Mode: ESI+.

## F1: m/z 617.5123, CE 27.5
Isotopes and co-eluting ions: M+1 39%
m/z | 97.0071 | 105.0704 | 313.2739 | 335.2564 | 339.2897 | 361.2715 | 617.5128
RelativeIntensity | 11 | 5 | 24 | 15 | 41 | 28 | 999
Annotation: Ion formula probably C37H70NaO5+. Retention 13.4 min.

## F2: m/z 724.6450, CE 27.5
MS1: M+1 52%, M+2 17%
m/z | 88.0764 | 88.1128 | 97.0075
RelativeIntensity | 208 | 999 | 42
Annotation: Level 4: C44H86NO6+. Retention 13.9 min.

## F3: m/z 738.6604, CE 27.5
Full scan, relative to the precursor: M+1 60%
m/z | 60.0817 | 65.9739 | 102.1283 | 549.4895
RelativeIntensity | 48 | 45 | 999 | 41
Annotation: Formula only (level 4): ion C45H88NO6+; adduct uncertain. Retention 13.9 min.

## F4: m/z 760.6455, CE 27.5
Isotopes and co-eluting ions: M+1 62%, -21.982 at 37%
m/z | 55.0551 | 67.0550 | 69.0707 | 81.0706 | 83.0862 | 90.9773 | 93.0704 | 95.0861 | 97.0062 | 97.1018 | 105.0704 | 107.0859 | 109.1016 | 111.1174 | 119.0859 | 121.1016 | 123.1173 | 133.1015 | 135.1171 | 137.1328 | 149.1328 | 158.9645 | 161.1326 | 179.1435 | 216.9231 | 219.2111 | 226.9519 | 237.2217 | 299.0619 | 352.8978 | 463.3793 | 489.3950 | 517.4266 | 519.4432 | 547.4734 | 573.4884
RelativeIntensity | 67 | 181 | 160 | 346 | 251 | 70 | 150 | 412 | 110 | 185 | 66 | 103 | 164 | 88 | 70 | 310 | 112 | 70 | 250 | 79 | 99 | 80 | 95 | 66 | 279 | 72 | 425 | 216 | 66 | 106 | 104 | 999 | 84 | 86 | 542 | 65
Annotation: Level 3: TG 44:4 | C47H82O6 | [M+NH4]+. Retention 15.2 min.

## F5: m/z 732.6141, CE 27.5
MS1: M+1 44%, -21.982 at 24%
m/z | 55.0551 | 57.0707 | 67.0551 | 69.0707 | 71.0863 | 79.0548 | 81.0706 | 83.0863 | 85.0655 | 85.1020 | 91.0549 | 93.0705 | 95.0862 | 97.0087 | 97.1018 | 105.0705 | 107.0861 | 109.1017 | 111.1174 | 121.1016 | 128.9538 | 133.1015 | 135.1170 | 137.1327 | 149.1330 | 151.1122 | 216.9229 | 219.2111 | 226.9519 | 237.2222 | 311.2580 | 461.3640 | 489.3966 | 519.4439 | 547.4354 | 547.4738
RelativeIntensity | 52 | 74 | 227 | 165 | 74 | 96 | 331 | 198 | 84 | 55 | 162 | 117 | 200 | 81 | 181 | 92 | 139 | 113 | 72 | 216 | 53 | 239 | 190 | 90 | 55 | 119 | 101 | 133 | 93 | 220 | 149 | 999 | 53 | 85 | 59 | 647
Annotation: Lipid: TG 42:4 (C45H78O6, [M+NH4]+). Retention 14.2 min.

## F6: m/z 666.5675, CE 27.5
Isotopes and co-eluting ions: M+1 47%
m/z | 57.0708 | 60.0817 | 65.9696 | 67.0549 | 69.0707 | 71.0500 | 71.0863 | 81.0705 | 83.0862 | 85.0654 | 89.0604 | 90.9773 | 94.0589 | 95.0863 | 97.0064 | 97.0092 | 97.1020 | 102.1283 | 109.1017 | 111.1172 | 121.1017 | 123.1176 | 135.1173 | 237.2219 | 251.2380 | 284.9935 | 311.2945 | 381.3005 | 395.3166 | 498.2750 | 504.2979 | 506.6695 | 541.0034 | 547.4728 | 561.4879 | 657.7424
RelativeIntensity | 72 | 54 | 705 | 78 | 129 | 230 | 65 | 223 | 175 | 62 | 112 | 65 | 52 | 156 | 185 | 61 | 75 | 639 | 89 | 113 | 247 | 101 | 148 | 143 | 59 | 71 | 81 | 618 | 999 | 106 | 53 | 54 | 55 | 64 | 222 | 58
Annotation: Ion formula C40H76NO6+; adduct and structure open. Likely class: Glycerolipids. (p = 0.98). Retention 13.2 min.

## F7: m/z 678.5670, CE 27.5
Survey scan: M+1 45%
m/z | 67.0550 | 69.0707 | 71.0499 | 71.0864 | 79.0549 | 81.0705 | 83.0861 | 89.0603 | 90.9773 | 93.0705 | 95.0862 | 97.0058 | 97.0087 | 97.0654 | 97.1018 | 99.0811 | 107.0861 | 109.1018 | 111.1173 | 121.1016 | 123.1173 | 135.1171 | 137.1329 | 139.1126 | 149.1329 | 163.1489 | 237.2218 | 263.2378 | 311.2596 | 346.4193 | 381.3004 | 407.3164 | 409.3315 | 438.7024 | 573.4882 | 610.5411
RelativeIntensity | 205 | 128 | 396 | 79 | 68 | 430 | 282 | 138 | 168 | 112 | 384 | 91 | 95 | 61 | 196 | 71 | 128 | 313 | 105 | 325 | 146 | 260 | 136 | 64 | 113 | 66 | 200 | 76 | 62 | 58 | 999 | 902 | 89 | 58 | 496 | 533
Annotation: Ion formula C41H76NO6+; adduct and structure open. Likely class: Glycerolipids. (p = 0.94). Retention 12.7 min.

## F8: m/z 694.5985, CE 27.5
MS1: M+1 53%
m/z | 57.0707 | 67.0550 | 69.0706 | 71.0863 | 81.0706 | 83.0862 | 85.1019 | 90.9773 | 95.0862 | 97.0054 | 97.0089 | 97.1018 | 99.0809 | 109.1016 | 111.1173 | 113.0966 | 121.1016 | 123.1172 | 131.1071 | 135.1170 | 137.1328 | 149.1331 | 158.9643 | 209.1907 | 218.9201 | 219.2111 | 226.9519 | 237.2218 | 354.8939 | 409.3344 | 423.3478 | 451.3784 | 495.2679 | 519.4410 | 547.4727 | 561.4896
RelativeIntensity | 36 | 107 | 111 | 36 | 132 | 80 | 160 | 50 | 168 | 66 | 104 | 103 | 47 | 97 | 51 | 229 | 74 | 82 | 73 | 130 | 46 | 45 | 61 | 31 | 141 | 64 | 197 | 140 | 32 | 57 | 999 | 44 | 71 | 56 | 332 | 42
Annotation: [M+NH4]+ of TG 39:2, C42H76O6 (rule-based lipid annotation). Retention 14.2 min.

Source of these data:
Organism: Homo sapiens
Acquired on: Thermo Q Exactive Orbitrap
This injection: strain: TERT-hWA; material: Adipocyte spheroids; treatment: adipogenic differentiation cocktail; time: day 12; method: hexane phase; reversed phase C18; positive mode; extract: hexane phase
Study: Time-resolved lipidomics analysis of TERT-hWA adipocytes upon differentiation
